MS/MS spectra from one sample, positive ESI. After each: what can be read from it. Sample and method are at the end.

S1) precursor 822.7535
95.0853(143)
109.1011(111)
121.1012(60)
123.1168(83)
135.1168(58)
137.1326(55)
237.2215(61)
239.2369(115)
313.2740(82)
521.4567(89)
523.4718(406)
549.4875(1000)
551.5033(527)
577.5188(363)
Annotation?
Level 3: TG 48:1 | C51H96O6 | [M+NH4]+. Retention 70.6 min.
Peaks: 577.5188 C37H69O4+; 551.5033 C35H67O4+; 549.4875 C35H65O4+; 523.4718 C33H63O4+; 521.4567 C33H61O4+; 313.2740 C19H37O3+; 239.2369 C16H31O+; 237.2215 C16H29O+; 137.1326 C10H17+; 135.1168 C10H15+; 123.1168 C9H15+; 121.1012 C9H13+; 109.1011 C8H13+; 95.0853 C7H11+

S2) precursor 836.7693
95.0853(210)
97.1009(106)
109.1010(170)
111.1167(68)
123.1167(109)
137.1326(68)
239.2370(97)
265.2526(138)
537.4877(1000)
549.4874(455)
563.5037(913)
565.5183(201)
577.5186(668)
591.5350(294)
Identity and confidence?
Lipid: TG 49:1 (C52H98O6, [M+NH4]+). Retention 70.6 min.
Peaks: 591.5350 C38H71O4+; 577.5186 C37H69O4+; 565.5183 C36H69O4+; 563.5037 C36H67O4+; 549.4874 C35H65O4+; 537.4877 C34H65O4+; 265.2526 C18H33O+; 239.2370 C16H31O+; 137.1326 C10H17+; 123.1167 C9H15+; 111.1167 C8H15+; 109.1010 C8H13+; 97.1009 C7H13+; 95.0853 C7H11+

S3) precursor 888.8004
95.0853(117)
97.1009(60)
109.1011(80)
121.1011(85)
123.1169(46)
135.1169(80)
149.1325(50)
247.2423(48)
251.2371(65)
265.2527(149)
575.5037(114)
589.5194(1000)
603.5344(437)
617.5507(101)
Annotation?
[M+NH4]+ of TG 53:3, C56H102O6 (rule-based lipid annotation). Retention 70.8 min.
Peaks: 617.5507 C40H73O4+; 603.5344 C39H71O4+; 589.5194 C38H69O4+; 575.5037 C37H67O4+; 265.2527 C18H33O+; 251.2371 C17H31O+; 247.2423 C18H31+; 149.1325 C11H17+; 135.1169 C10H15+; 123.1169 C9H15+; 121.1011 C9H13+; 109.1011 C8H13+; 97.1009 C7H13+; 95.0853 C7H11+

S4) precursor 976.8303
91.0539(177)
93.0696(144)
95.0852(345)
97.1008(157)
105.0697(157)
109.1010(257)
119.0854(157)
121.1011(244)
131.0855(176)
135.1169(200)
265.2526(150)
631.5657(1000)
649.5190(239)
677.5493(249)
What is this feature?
Level 3: TG 60:8 | C63H106O6 | [M+NH4]+. Retention 70.9 min.
Peaks: 677.5493 C45H73O4+; 649.5190 C43H69O4+; 631.5657 C41H75O4+; 265.2526 C18H33O+; 135.1169 C10H15+; 131.0855 C10H11+; 121.1011 C9H13+; 119.0854 C9H11+; 109.1010 C8H13+; 105.0697 C8H9+; 97.1008 C7H13+; 95.0852 C7H11+; 93.0696 C7H9+; 91.0539 C7H7+

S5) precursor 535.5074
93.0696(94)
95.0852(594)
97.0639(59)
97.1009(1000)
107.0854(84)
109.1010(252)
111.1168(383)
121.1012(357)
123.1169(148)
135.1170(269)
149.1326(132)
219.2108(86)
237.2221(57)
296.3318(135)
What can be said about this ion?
Ion C35H67O3+; neutral C35H66O3, RDBE 3; structure open. Retention 71.0 min.
Peaks: 237.2221 C16H29O+; 219.2108 C16H27+; 149.1326 C11H17+; 135.1170 C10H15+; 123.1169 C9H15+; 121.1012 C9H13+; 111.1168 C8H15+; 109.1010 C8H13+; 107.0854 C8H11+; 97.1009 C7H13+; 97.0639 C6H9O+; 95.0852 C7H11+; 93.0696 C7H9+

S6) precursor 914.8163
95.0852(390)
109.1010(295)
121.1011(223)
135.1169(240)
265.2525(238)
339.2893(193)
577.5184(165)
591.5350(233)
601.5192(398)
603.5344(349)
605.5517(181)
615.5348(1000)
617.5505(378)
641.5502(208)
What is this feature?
Level 3: TG 55:4 | C58H104O6 | [M+NH4]+. Retention 71.0 min.
Peaks: 641.5502 C42H73O4+; 617.5505 C40H73O4+; 615.5348 C40H71O4+; 605.5517 C39H73O4+; 603.5344 C39H71O4+; 601.5192 C39H69O4+; 591.5350 C38H71O4+; 577.5184 C37H69O4+; 339.2893 C21H39O3+; 265.2525 C18H33O+; 135.1169 C10H15+; 121.1011 C9H13+; 109.1010 C8H13+; 95.0852 C7H11+

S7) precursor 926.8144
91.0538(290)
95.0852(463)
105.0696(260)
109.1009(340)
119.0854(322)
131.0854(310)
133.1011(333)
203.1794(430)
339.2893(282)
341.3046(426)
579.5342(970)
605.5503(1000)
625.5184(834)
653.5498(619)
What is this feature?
triacylglycerol; TG 56:5; C59H104O6; [M+NH4]+. Retention 71.2 min.
Peaks: 653.5498 C43H73O4+; 625.5184 C41H69O4+; 605.5503 C39H73O4+; 579.5342 C37H71O4+; 341.3046 C21H41O3+; 339.2893 C21H39O3+; 203.1794 C15H23+; 133.1011 C10H13+; 131.0854 C10H11+; 119.0854 C9H11+; 109.1009 C8H13+; 105.0696 C8H9+; 95.0852 C7H11+; 91.0538 C7H7+

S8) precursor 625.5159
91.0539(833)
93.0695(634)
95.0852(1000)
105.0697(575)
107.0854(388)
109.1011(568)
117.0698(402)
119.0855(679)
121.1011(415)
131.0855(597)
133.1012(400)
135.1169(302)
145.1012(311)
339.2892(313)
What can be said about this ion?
Ion formula C41H69O4+; adduct and structure open. Retention 71.4 min.
Peaks: 339.2892 C21H39O3+; 145.1012 C11H13+; 135.1169 C10H15+; 133.1012 C10H13+; 131.0855 C10H11+; 121.1011 C9H13+; 119.0855 C9H11+; 117.0698 C9H9+; 109.1011 C8H13+; 107.0854 C8H11+; 105.0697 C8H9+; 95.0852 C7H11+; 93.0695 C7H9+; 91.0539 C7H7+

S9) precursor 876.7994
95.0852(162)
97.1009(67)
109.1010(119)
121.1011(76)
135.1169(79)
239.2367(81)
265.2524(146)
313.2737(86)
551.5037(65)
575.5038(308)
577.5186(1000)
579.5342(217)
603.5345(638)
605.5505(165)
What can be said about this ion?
Level 3: TG 52:2 | C55H102O6 | [M+NH4]+. Retention 71.4 min.
Peaks: 605.5505 C39H73O4+; 603.5345 C39H71O4+; 579.5342 C37H71O4+; 577.5186 C37H69O4+; 575.5038 C37H67O4+; 551.5037 C35H67O4+; 313.2737 C19H37O3+; 265.2524 C18H33O+; 239.2367 C16H31O+; 135.1169 C10H15+; 121.1011 C9H13+; 109.1010 C8H13+; 97.1009 C7H13+; 95.0852 C7H11+

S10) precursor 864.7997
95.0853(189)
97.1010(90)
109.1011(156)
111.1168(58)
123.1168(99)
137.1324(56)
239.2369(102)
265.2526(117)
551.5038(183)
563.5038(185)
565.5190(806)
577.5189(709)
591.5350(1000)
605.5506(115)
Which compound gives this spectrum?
[M+NH4]+ of TG 51:1, C54H102O6 (rule-based lipid annotation). Only the total of carbons and double bonds is known. Retention 71.4 min.
Peaks: 605.5506 C39H73O4+; 591.5350 C38H71O4+; 577.5189 C37H69O4+; 565.5190 C36H69O4+; 563.5038 C36H67O4+; 551.5038 C35H67O4+; 265.2526 C18H33O+; 239.2369 C16H31O+; 137.1324 C10H17+; 123.1168 C9H15+; 111.1168 C8H15+; 109.1011 C8H13+; 97.1010 C7H13+; 95.0853 C7H11+

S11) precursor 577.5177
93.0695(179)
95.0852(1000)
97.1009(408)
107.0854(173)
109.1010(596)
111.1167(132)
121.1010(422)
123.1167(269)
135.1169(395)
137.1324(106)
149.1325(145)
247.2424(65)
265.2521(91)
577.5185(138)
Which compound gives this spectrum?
Ion formula C37H69O4+; adduct and structure open. Retention 71.4 min.
Peaks: 577.5185 C37H69O4+ precursor; 265.2521 C18H33O+; 247.2424 C18H31+; 149.1325 C11H17+; 137.1324 C10H17+; 135.1169 C10H15+; 123.1167 C9H15+; 121.1010 C9H13+; 111.1167 C8H15+; 109.1010 C8H13+; 107.0854 C8H11+; 97.1009 C7H13+; 95.0852 C7H11+; 93.0695 C7H9+

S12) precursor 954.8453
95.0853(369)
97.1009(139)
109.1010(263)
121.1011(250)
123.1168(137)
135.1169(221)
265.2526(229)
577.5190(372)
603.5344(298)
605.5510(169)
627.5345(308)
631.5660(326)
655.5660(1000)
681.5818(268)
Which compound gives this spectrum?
Lipid: TG 58:5 (C61H108O6, [M+NH4]+). Retention 71.5 min.
Peaks: 681.5818 C45H77O4+; 655.5660 C43H75O4+; 631.5660 C41H75O4+; 627.5345 C41H71O4+; 605.5510 C39H73O4+; 603.5344 C39H71O4+; 577.5190 C37H69O4+; 265.2526 C18H33O+; 135.1169 C10H15+; 123.1168 C9H15+; 121.1011 C9H13+; 109.1010 C8H13+; 97.1009 C7H13+; 95.0853 C7H11+

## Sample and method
Organism: Homo sapiens
Instrument: LTQ Orbitrap Velos
Time: 0 hours
Treatment: MERS-CoV expressing RFP infection
Method: lipidomics, positive mode
Material: Calu-3 2B4 cells
Data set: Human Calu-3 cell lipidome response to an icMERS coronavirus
